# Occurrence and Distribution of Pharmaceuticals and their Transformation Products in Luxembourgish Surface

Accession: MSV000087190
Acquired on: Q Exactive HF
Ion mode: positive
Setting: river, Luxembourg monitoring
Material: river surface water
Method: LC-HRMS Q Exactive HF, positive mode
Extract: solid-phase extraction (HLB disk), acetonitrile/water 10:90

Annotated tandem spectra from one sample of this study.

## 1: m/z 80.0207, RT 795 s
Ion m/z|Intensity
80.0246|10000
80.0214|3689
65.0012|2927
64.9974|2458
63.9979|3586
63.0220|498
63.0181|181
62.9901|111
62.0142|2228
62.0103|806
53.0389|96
No confident match or formula.

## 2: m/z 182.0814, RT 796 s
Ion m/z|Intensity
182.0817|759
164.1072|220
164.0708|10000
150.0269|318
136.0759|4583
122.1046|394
Ion formula C9H12NO3+; adduct and structure open.
Peaks:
136.0759 = C8H10NO+ loss of CH2O2
164.0708 = C9H10NO2+ loss of H2O
182.0817 = precursor

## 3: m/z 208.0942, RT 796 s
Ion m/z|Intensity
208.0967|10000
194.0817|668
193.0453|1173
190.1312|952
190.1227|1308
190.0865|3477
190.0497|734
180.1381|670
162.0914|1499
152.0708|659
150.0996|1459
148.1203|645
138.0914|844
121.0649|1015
Ion formula C11H14NO3+; adduct and structure open.
Peaks:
121.0649 = C8H9O+ loss of C3H5NO2
138.0914 = C8H12NO+ loss of C3H2O2
152.0708 = C8H10NO2+ loss of C3H4O
162.0914 = C10H12NO+ loss of CH2O2
190.0865 = C11H12NO2+ loss of H2O
194.0817 = C10H12NO3+ loss of CH2
208.0967 = precursor

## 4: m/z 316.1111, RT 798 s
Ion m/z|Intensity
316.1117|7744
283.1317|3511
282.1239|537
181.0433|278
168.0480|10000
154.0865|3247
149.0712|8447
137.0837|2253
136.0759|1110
[M+H]+, C16H17N3O2S, COc1ccc2[nH]c(SCc3ncc(C)c(O)c3C)nc2c1, Omeprazole 4-desmethylthioether [level 2] Regioisomers cannot be ruled out by MS2. Belongs to Organoheterocyclic compounds > Benzimidazoles.
Peaks:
136.0759 = C8H10NO+ from *Cc1ncc(C)c(O)c1C
137.0837 = C8H11NO+•
149.0712 = C8H9N2O+ from *c1nc2cc(OC)ccc2[nH]1
168.0480 = C8H10NOS+ from *SCc1ncc(C)c(O)c1C
282.1239 = C16H16N3O2+ loss of H2S
283.1317 = C16H17N3O2+•
316.1117 = precursor

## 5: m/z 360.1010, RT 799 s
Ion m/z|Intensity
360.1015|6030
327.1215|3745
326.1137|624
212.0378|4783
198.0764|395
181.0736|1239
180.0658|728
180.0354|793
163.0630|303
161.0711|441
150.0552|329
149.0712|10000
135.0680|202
Omeprazole sulfide 5-carboxylic acid, C17H17N3O4S, [M+H]+, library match (level 2). SMILES COc1ccc2[nH]c(SCc3ncc(C(=O)O)c(OC)c3C)nc2c1 Isomers are not excluded.
Peaks:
149.0712 = C8H9N2O+ from *c1nc2cc(OC)ccc2[nH]1
161.0711 = C9H9N2O+
180.0658 = C9H10NO3+ from *Cc1ncc(C(=O)O)c(OC)c1C
181.0736 = C9H11NO3+•
212.0378 = C9H10NO3S+ from *SCc1ncc(C(=O)O)c(OC)c1C
326.1137 = C17H16N3O4+ loss of H2S
327.1215 = C17H17N3O4+•
360.1015 = precursor

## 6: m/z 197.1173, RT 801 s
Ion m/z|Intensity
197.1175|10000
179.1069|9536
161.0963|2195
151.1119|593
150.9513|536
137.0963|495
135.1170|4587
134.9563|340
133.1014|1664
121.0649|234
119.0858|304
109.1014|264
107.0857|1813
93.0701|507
C11H16O3, seen as [M+H]+. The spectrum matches Loliolide, CC1(C)CC(O)CC2(C)OC(=O)C=C12 (MSI level 2). Stereochemistry is not determined. Class: Organoheterocyclic compounds > Benzofurans.
Peaks:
93.0701 = C7H9+
107.0857 = C8H11+ loss of C3H6O3
109.1014 = C8H13+ loss of C3H4O3
119.0858 = C9H11+ loss of C2H6O3
121.0649 = C8H9O+ loss of C3H8O2
133.1014 = C10H13+ loss of CH2O2 + H2O
135.1170 = C10H15+ loss of CH2O3
137.0963 = C9H13O+ loss of C2H4O2
151.1119 = C10H15O+ loss of CH2O2
161.0963 = C11H13O+ loss of 2 H2O
179.1069 = C11H15O2+ loss of H2O
197.1175 = precursor

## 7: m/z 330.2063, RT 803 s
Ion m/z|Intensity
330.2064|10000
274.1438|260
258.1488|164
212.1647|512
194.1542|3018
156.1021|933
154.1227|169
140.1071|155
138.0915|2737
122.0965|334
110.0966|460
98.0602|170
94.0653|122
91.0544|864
Ion C20H28NO3+, likely [M]+ of C20H28NO3; structure open.
Chance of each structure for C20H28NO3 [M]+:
0.10 CCCC[N+]1(C)C2CC(OC(=O)Cc3ccccc3)CC1C1OC12
0.06 CC(C)C[N+]1(C)C2CC(OC(=O)Cc3ccccc3)CC1C1OC12 (in silico)
0.84 not listed
Peaks:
91.0544 = C7H7+
94.0653 = C6H8N+
98.0602 = C5H8NO+
110.0966 = C7H12N+
122.0965 = C8H12N+
138.0915 = C8H12NO+
140.1071 = C8H14NO+
154.1227 = C9H16NO+
156.1021 = C8H14NO2+
194.1542 = C12H20NO+
212.1647 = C12H22NO2+
258.1488 = C16H20NO2+ loss of C4H8O
274.1438 = C16H20NO3+ loss of C4H8
330.2064 = precursor

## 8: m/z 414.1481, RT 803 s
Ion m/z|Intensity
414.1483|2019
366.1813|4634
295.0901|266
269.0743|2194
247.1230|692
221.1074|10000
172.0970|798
Ion C21H24N3O4S+, likely [M+H]+ of C21H23N3O4S; structure open. Class: Benzothiazepines.
Chance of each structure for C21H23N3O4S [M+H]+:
0.20 O=C(O)COCCN1CCN(C2=Nc3ccccc3S(=O)c3ccccc32)CC1 (in silico)
0.80 not listed
Peaks:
172.0970 = C8H14NO3+
221.1074 = C15H13N2+
247.1230 = C17H15N2+
269.0743 = C15H13N2OS+
366.1813 = C21H24N3O3+ loss of OS
414.1483 = precursor

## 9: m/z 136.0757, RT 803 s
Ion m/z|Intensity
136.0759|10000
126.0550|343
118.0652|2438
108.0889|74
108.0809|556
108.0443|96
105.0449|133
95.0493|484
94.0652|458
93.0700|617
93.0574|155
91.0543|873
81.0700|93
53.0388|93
Ion formula C8H10NO+; adduct and structure open.
Peaks:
91.0543 = C7H7+ loss of CH3NO
93.0700 = C7H9+ loss of HNCO
94.0652 = C6H8N+ loss of C2H2O
95.0493 = C6H7O+ loss of C2H3N
108.0809 = C7H10N+ loss of CO
118.0652 = C8H8N+ loss of H2O
136.0759 = precursor

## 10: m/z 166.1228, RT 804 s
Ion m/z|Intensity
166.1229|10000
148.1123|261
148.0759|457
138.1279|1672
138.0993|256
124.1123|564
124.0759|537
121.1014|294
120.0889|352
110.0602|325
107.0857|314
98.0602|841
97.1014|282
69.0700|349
Ion formula C10H16NO+; adduct and structure open.
Peaks:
69.0700 = C5H9+ loss of C5H7NO
97.1014 = C7H13+ loss of C3H3NO
98.0602 = C5H8NO+ loss of C5H8
107.0857 = C8H11+ loss of C2H5NO
110.0602 = C6H8NO+ loss of C4H8
121.1014 = C9H13+ loss of CH3NO
124.0759 = C7H10NO+ loss of C3H6
124.1123 = C8H14N+ loss of C2H2O
138.1279 = C9H16N+ loss of CO
148.1123 = C10H14N+ loss of H2O
166.1229 = precursor

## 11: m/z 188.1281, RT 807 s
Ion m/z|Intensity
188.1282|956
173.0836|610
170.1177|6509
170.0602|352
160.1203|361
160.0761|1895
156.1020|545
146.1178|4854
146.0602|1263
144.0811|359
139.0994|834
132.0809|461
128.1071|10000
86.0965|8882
Ion C9H18NO3+, likely [M+H]+ of C9H17NO3; structure open. Class: Carboxylic acids and derivatives.
Peaks:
86.0965 = C5H12N+
128.1071 = C7H14NO+ loss of C2H4O2
146.1178 = C7H16NO2+ loss of C2H2O
156.1020 = C8H14NO2+ loss of CH4O
170.1177 = C9H16NO2+ loss of H2O
188.1282 = precursor

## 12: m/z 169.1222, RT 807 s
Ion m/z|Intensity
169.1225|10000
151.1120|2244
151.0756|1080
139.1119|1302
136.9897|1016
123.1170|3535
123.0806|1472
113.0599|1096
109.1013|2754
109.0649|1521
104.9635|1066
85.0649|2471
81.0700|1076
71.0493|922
Ion formula C10H17O2+; adduct and structure open.
Peaks:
71.0493 = C4H7O+ loss of C6H10O
81.0700 = C6H9+ loss of C4H8O2
85.0649 = C5H9O+ loss of C5H8O
109.0649 = C7H9O+ loss of C3H8O
109.1013 = C8H13+ loss of C2H4O2
113.0599 = C6H9O2+ loss of C4H8
123.0806 = C8H11O+ loss of C2H6O
123.1170 = C9H15+ loss of CH2O2
139.1119 = C9H15O+ loss of CH2O
151.1120 = C10H15O+ loss of H2O
169.1225 = precursor

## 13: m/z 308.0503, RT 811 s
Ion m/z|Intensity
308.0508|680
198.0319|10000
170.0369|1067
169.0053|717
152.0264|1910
Clopidogrel carboxylic acid, O=C(O)C(c1ccccc1Cl)N1CCc2sccc2C1; C15H14ClNO2S, [M+H]+. No standard was run. Class: Carboxylic acids and derivatives.
Chance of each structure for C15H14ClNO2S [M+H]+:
0.99 Clopidogrel carboxylic acid, O=C(O)C(c1ccccc1Cl)N1CCc2sccc2C1
0.01 not listed
Peaks:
152.0264 = C8H7ClN+
169.0053 = C8H6ClO2+ from *C(C(=O)O)c1ccccc1Cl
170.0369 = C8H9ClNO+
198.0319 = C9H9ClNO2+
308.0508 = precursor

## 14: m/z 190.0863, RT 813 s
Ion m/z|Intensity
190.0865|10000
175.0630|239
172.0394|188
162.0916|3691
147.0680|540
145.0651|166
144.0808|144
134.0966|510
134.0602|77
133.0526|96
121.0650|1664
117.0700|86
Ion formula C11H12NO2+; adduct and structure open.
Peaks:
121.0650 = C8H9O+ loss of C3H3NO
134.0966 = C9H12N+ loss of C2O2
145.0651 = C10H9O+ loss of CH3NO
147.0680 = C9H9NO+•
162.0916 = C10H12NO+ loss of CO
190.0865 = precursor

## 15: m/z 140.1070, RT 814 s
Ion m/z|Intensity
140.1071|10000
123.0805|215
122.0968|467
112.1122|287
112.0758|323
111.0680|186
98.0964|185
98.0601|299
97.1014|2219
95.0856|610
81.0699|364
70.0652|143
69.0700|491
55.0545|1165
Ion formula C8H14NO+; adduct and structure open.
Peaks:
55.0545 = C4H7+ loss of C4H7NO
69.0700 = C5H9+ loss of C3H5NO
70.0652 = C4H8N+ loss of C4H6O
81.0699 = C6H9+ loss of C2H5NO
95.0856 = C7H11+ loss of CH3NO
97.1014 = C7H13+ loss of HNCO
98.0601 = C5H8NO+ loss of C3H6
98.0964 = C6H12N+ loss of C2H2O
112.0758 = C6H10NO+ loss of C2H4
112.1122 = C7H14N+ loss of CO
122.0968 = C8H12N+ loss of H2O
123.0805 = C8H11O+ loss of NH3
140.1071 = precursor

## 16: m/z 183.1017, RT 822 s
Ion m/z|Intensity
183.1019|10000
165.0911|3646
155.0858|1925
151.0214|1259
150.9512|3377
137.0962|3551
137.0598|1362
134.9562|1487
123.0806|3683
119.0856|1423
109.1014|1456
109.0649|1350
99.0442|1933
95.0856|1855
Ion C10H15O3+, likely [M+H]+ of C10H14O3; structure open.
Peaks:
95.0856 = C7H11+ loss of C3H4O3
99.0442 = C5H7O2+ loss of C5H8O
109.0649 = C7H9O+ loss of C3H6O2
109.1014 = C8H13+ loss of C2H2O3
119.0856 = C9H11+ loss of CH2O2 + H2O
123.0806 = C8H11O+ loss of C2H4O2
137.0598 = C8H9O2+ loss of C2H6O
137.0962 = C9H13O+ loss of CH2O2
165.0911 = C10H13O2+ loss of H2O
183.1019 = precursor

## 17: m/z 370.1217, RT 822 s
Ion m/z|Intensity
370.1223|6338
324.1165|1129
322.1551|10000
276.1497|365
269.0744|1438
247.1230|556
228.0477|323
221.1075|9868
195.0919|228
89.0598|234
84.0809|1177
Ion C19H20N3O3S+, likely [M+H]+ of C19H19N3O3S; structure open. Class: Benzothiazepines.
Chance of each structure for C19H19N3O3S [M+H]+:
0.22 O=C(O)CN1CCN(C2=Nc3ccccc3S(=O)c3ccccc32)CC1 (in silico)
0.78 not listed
Peaks:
84.0809 = C5H10N+
221.1075 = C15H13N2+
247.1230 = C17H15N2+
269.0744 = C15H13N2OS+
322.1551 = C19H20N3O2+ loss of OS
324.1165 = C18H18N3OS+ loss of CH2O2
370.1223 = precursor

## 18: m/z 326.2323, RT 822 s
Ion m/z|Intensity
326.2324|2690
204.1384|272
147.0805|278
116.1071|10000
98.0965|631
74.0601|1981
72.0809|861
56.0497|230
Level 2: Bisoprolol | C18H31NO4 | [M+H]+ | CC(C)NCC(O)COc1ccc(COCCOC(C)C)cc1. (Benzenoids / Benzene and substituted derivatives).
Peaks:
56.0497 = C3H6N+
72.0809 = C4H10N+ from *CNC(C)C
74.0601 = C3H8NO+
98.0965 = C6H12N+
116.1071 = C6H14NO+ from *CC(O)CNC(C)C
147.0805 = C10H11O+
326.2324 = precursor

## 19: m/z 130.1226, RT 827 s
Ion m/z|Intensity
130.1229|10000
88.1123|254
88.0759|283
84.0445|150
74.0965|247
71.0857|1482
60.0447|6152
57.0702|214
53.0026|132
Ion formula C7H16NO+; adduct and structure open.
Peaks:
60.0447 = C2H6NO+ loss of C5H10
71.0857 = C5H11+ loss of C2H5NO
74.0965 = C4H12N+ loss of C3H4O
88.0759 = C4H10NO+ loss of C3H6
88.1123 = C5H14N+ loss of C2H2O
130.1229 = precursor

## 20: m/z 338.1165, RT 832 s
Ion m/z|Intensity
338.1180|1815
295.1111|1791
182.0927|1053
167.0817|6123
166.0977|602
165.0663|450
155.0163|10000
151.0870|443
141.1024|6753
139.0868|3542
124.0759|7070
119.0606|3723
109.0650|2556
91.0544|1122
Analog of Gliclazide (Cc1ccc(S(=O)(=O)NC(=O)NN2CC3CCCC3C2)cc1); mass difference +13.9793, +O -H2. 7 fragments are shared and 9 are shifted. Formula C15H19N3O4S, [M+H]+. Reads as CH2 oxidized to a carbonyl. The formula is firmer than the structure.
Peaks:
91.0544 = C7H7+
109.0650 = C7H9O+
119.0606 = C7H7N2+
124.0759 = C7H10NO+
139.0868 = C7H11N2O+
141.1024 = C7H13N2O+
151.0870 = C8H11N2O+
155.0163 = C7H7O2S+
165.0663 = C8H9N2O2+
166.0977 = C8H12N3O+
167.0817 = C8H11N2O2+
182.0927 = C8H12N3O2+
338.1180 = precursor

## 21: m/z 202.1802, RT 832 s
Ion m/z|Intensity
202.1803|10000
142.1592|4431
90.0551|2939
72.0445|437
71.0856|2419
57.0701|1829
Ion C11H24NO2+, likely [M+H]+ of C11H23NO2; structure open. Class: Carboxylic acids and derivatives.
Peaks:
57.0701 = C4H9+
71.0856 = C5H11+
72.0445 = C3H6NO+
90.0551 = C3H8NO2+
142.1592 = C9H20N+ loss of C2H4O2
202.1803 = precursor

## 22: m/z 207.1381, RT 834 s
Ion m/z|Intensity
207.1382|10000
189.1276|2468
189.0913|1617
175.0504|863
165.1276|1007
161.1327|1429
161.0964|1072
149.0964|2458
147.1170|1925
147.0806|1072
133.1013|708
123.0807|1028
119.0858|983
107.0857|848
Ion formula C13H19O2+; adduct and structure open.
Peaks:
107.0857 = C8H11+
119.0858 = C9H11+ loss of C4H8O2
123.0807 = C8H11O+ loss of C5H8O
133.1013 = C10H13+ loss of C3H6O2
147.0806 = C10H11O+ loss of C3H8O
147.1170 = C11H15+ loss of C2H4O2
149.0964 = C10H13O+ loss of C3H6O
161.0964 = C11H13O+ loss of C2H6O
161.1327 = C12H17+ loss of CH2O2
165.1276 = C11H17O+ loss of C2H2O
189.1276 = C13H17O+ loss of H2O
207.1382 = precursor

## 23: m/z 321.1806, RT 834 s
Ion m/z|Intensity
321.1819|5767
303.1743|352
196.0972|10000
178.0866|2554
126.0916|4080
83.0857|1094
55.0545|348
Tentative composition C17H25N2O4+.
Peaks:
83.0857 = C6H11+
126.0916 = C7H12NO+
178.0866 = C10H12NO2+
196.0972 = C10H14NO3+
321.1819 = precursor

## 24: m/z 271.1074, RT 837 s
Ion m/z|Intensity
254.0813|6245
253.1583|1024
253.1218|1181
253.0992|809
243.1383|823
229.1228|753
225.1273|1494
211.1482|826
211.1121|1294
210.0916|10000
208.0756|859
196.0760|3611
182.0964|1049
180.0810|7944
Ion C15H15N2O3+, likely [M+H]+ of C15H14N2O3; structure open.
Chance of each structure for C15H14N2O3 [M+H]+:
0.37 10,11-Dihydro-10,11-dihydroxycarbamazepine, NC(=O)N1c2ccccc2C(O)C(O)c2ccccc21
0.63 not listed
Peaks:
180.0810 = C13H10N+ loss of C2H5NO3
182.0964 = C13H12N+ loss of C2H3NO3
196.0760 = C13H10NO+ loss of C2H5NO2
208.0756 = C14H10NO+ loss of CH5NO2
210.0916 = C14H12NO+ loss of CH3NO2
254.0813 = C15H12NO3+ loss of NH3

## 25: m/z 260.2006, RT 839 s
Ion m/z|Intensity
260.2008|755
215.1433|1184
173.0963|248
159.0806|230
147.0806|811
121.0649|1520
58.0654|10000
[M+H-H2O]+, C17H27NO2, COc1ccc(C(CN(C)C)C2(O)CCCCC2)cc1, Venlafaxine [level 2]. (Benzenoids > Phenol ethers).
Peaks:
58.0654 = C3H8N+ dimethyliminium
121.0649 = C8H9O+
147.0806 = C10H11O+
159.0806 = C11H11O+
173.0963 = C12H13O+ loss of C5H13N
215.1433 = C15H19O+ loss of C2H7N
260.2008 = precursor

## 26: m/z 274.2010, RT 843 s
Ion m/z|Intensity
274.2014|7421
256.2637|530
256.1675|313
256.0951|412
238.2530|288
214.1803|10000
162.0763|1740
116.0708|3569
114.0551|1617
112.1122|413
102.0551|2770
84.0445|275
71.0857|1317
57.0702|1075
Ion C14H28NO4+, likely [M+H]+ of C14H27NO4; structure open. Class: Carboxylic acids and derivatives.
Chance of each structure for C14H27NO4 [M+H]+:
0.36 3-[2-carboxyethyl(octyl)amino]propanoic acid, CCCCCCCCN(CCC(=O)O)CCC(=O)O
0.18 3-[2-carboxyethyl(2-ethylhexyl)amino]propanoic acid, CCCCC(CC)CN(CCC(=O)O)CCC(=O)O
0.46 not listed
Peaks:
57.0702 = C4H9+
71.0857 = C5H11+
102.0551 = C4H8NO2+
112.1122 = C7H14N+
114.0551 = C5H8NO2+
116.0708 = C5H10NO2+
162.0763 = C6H12NO4+
214.1803 = C12H24NO2+ loss of C2H4O2
274.2014 = precursor

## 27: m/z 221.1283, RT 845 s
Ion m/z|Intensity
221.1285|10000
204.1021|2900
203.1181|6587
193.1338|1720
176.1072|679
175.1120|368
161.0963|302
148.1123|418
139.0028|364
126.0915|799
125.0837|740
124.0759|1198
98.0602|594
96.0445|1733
Ion C12H17N2O2+, likely [M+H]+ of C12H16N2O2; structure open.
Peaks:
96.0445 = C5H6NO+
98.0602 = C5H8NO+
124.0759 = C7H10NO+ loss of C5H7NO
126.0915 = C7H12NO+ loss of C5H5NO
148.1123 = C10H14N+ loss of C2H3NO2
161.0963 = C11H13O+ loss of CH4N2O
176.1072 = C11H14NO+ loss of CH3NO
193.1338 = C11H17N2O+ loss of CO
203.1181 = C12H15N2O+ loss of H2O
204.1021 = C12H14NO2+ loss of NH3
221.1285 = precursor

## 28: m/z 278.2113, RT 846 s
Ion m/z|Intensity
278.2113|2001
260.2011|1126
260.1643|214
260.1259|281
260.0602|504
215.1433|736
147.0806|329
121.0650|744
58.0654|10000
C17H27NO2, seen as [M+H]+. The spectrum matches Venlafaxine, c1(C(CN(C)C)C2(O)CCCCC2)ccc(OC)cc1 (MSI level 2). Alternative with the same formula: Zenidolol (Cc1ccc(OCC(O)C(C)NC(C)C)c2c1CCC2). Compound class: Benzenoids / Phenol ethers.
Peaks:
58.0654 = C3H8N+
121.0650 = C8H9O+
147.0806 = C10H11O+
215.1433 = C15H19O+ loss of C2H9NO
260.2011 = C17H26NO+ loss of H2O
278.2113 = precursor

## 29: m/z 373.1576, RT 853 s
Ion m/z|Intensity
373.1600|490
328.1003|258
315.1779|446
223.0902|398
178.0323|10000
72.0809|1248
Desacetyldiltiazem, COc1ccc(C2Sc3ccccc3N(CCN(C)C)C(=O)C2O)cc1; C20H24N2O3S, [M+H]+. No standard was run. Class: Benzothiazepines.
Chance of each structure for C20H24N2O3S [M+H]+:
0.99 Desacetyldiltiazem, COc1ccc(C2Sc3ccccc3N(CCN(C)C)C(=O)C2O)cc1
0.01 not listed
Peaks:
72.0809 = C4H10N+ from *CCN(C)C
178.0323 = C9H8NOS+
373.1600 = precursor

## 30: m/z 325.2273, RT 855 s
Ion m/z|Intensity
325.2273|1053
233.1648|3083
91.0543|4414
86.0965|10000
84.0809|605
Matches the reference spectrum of Denatonium. Formula C21H29N2O, ion [M]+, structure CC[N+](CC)(CC(=O)Nc1c(C)cccc1C)Cc1ccccc1. No standard was run, so an isomer is possible. Belongs to Carboxylic acids and derivatives.
Peaks:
84.0809 = C5H10N+
86.0965 = C5H12N+
91.0543 = C7H7+ benzyl/tropylium
233.1648 = C14H21N2O+ loss of C7H8
325.2273 = precursor
